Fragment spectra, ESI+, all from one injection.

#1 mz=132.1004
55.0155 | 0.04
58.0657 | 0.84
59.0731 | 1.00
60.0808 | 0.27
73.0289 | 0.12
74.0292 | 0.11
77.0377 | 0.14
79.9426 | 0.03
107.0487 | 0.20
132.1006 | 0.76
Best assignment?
Likely formula C6H13NO2 ([M+H]+, ion C6H14NO2+). It comes off at 6 s.
Annotated peaks: 132.1006 C6H14NO2+ precursor | 73.0289 C3H5O2+ | 60.0808 C3H10N+ | 58.0657 C3H8N+
Structure candidates for C6H13NO2 [M+H]+, most likely first: Beta-alanine betaine, C[N+](C)(C)CCC(=O)[O-] (56%) | other (44%)

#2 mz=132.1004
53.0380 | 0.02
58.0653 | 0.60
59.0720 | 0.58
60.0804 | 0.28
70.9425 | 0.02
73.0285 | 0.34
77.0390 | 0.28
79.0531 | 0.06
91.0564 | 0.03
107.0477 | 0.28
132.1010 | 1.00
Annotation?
Likely formula C6H13NO2 ([M+H]+, ion C6H14NO2+). It comes off at 15 s.
Annotated peaks: 132.1010 C6H14NO2+ precursor | 79.0531 C6H7+ | 73.0285 C3H5O2+ | 60.0804 C3H10N+ | 58.0653 C3H8N+
Structure candidates for C6H13NO2 [M+H]+, most likely first: Beta-alanine betaine, C[N+](C)(C)CCC(=O)[O-] (56%) | other (44%)

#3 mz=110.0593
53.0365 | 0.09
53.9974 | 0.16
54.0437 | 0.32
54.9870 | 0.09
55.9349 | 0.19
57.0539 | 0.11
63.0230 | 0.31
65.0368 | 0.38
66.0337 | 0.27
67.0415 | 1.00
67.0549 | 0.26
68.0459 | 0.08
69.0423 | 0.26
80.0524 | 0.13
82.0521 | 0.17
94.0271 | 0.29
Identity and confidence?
Likely formula C6H7NO ([M+H]+, ion C6H8NO+). It comes off at 25 s.
Annotated peaks: 94.0271 C5H4NO+ | 67.0549 C5H7+ | 66.0337 C4H4N+ | 65.0368 C5H5+ | 63.0230 C5H3+ | 53.9974 C2NO+
Structure candidates for C6H7NO [M+H]+, most likely first: 1-Methyl-2-pyridone, Cn1ccccc1=O (36%) | 2-aminophenol, Nc1ccccc1O (3%) | other (61%)

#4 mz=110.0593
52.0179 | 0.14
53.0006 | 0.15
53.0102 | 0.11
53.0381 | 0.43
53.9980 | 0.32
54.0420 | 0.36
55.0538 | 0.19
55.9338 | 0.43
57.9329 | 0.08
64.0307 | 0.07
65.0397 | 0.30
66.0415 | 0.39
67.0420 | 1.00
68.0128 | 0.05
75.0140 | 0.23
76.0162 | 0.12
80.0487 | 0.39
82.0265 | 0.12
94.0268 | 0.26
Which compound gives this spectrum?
Likely formula C6H7NO ([M+H]+, ion C6H8NO+). It comes off at 26 s.
Annotated peaks: 94.0268 C5H4NO+ | 80.0487 C5H6N+ | 68.0128 C3H2NO+ | 65.0397 C5H5+ | 55.0538 C4H7+ | 53.9980 C2NO+ | 53.0381 C4H5+ | 53.0006 C3HO+ | 52.0179 C3H2N+
Structure candidates for C6H7NO [M+H]+, most likely first: 6-Methyl-3-hydroxypyridine, Cc1ccc(O)cn1 (25%) | 6-methyl-1,3-oxazepine, CC1=COC=NC=C1 (3%) | other (72%)

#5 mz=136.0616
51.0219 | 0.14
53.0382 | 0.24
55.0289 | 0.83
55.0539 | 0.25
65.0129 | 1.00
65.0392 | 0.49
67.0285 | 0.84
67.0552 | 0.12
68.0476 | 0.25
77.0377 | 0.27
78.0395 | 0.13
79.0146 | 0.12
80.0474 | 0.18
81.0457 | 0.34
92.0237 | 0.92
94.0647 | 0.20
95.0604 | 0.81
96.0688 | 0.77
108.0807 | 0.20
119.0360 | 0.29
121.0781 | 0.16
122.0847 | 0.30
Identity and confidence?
The ion is C5H6N5+. It comes off at 31 s.
Annotated peaks: 119.0360 C5H3N4+ | 92.0237 C4H2N3+ | 81.0457 C4H5N2+ | 67.0285 C3H3N2+ | 65.0129 C3HN2+ | 55.0289 C2H3N2+

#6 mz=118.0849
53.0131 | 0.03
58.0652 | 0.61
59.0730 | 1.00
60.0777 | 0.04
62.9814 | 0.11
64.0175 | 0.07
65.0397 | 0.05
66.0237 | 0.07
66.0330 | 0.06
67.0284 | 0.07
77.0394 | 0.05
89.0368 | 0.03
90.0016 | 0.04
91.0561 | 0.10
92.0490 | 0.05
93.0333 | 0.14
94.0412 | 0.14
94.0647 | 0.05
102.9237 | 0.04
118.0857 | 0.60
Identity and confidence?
The ion is C5H12NO2+. It comes off at 36 s.
Annotated peaks: 118.0857 C5H12NO2+ precursor | 66.0330 C4H4N+ | 65.0397 C5H5+ | 58.0652 C3H8N+

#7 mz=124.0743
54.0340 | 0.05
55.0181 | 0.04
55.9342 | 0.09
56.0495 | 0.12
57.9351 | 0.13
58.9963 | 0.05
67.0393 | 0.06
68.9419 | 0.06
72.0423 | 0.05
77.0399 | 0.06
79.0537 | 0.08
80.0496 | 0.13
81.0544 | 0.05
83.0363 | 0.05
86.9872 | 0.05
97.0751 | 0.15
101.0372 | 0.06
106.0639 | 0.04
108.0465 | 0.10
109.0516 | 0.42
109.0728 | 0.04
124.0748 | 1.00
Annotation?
Likely formula C7H9NO ([M+H]+, ion C7H10NO+). It comes off at 40 s.
Annotated peaks: 124.0748 C7H10NO+ precursor | 106.0639 C7H8N+ | 80.0496 C5H6N+ | 79.0537 C6H7+ | 77.0399 C6H5+ | 56.0495 C3H6N+ | 55.0181 C3H3O+ | 54.0340 C3H4N+
Structure candidates for C7H9NO [M+H]+, most likely first: 2-Amino-4-methylphenol, Cc1ccc(O)c(N)c1 (10%) | 5-Amino-2-methylphenol, Cc1ccc(N)cc1O (5%) | 4-amino-2-methylphenol, Cc1cc(N)ccc1O (4%) | other (81%)

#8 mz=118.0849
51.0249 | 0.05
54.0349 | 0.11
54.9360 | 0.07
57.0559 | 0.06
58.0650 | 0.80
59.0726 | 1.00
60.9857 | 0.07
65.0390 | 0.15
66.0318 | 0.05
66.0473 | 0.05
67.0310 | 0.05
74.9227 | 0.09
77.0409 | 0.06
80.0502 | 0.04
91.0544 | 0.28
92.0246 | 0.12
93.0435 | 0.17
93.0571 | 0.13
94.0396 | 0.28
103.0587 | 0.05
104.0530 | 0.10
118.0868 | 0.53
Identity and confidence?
The ion is C5H12NO2+. It comes off at 44 s.
Annotated peaks: 118.0868 C5H12NO2+ precursor | 65.0390 C5H5+ | 58.0650 C3H8N+ | 54.0349 C3H4N+

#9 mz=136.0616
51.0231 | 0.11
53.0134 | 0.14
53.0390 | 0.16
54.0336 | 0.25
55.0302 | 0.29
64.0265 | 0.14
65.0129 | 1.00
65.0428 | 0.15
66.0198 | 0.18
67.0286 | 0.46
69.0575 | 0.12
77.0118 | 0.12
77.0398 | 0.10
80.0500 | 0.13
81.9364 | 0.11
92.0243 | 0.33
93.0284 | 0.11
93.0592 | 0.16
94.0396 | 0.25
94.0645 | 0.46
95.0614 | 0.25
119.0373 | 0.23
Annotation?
The ion is C5H6N5+. It comes off at 48 s.
Annotated peaks: 94.0396 C4H4N3+ | 92.0243 C4H2N3+ | 77.0118 C4HN2+ | 67.0286 C3H3N2+ | 65.0129 C3HN2+ | 55.0302 C2H3N2+ | 54.0336 C3H4N+ | 53.0134 C2HN2+

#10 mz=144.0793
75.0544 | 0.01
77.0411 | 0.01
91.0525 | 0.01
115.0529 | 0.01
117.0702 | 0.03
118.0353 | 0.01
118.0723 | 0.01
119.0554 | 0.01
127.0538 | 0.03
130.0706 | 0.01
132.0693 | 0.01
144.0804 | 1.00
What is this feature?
The ion is C10H10N+. It comes off at 52 s.
Annotated peaks: 144.0804 C10H10N+ precursor | 127.0538 C10H7+ | 117.0702 C9H9+ | 115.0529 C9H7+ | 91.0525 C7H7+

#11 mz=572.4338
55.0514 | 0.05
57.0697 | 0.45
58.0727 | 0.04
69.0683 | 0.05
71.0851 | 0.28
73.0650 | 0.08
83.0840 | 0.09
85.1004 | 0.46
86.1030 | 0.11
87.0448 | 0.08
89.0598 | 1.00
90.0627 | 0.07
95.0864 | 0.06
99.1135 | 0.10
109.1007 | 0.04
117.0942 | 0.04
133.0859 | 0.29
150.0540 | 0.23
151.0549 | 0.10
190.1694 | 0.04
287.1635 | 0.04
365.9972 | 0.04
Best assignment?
The ion is C28H62NO10+. It comes off at 140 s.
Annotated peaks: 150.0540 C8H8NO2+ | 133.0859 C6H13O3+ | 109.1007 C8H13+ | 95.0864 C7H11+ | 89.0598 C4H9O2+ | 87.0448 C4H7O2+ | 85.1004 C6H13+ | 83.0840 C6H11+ | 73.0650 C4H9O+ | 71.0851 C5H11+ | 69.0683 C5H9+ | 57.0697 C4H9+

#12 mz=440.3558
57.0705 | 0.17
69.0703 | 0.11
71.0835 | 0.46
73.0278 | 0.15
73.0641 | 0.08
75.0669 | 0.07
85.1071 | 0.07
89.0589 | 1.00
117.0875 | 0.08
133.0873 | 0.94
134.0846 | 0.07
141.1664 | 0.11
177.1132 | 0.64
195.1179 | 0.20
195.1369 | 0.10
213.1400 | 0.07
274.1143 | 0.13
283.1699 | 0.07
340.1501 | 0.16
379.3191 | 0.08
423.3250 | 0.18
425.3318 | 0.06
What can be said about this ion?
The ion is C22H50NO7+. Class: Organooxygen compounds. It comes off at 143 s.
Annotated peaks: 195.1369 C12H19O2+ | 177.1132 C8H17O4+ | 89.0589 C4H9O2+ | 73.0641 C4H9O+ | 73.0278 C3H5O2+ | 69.0703 C5H9+ | 57.0705 C4H9+

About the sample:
Organism: Antarctic bacteria
Acquired on: Agilent QTOF
Treatment: untreated control
Medium: ISP2
Project: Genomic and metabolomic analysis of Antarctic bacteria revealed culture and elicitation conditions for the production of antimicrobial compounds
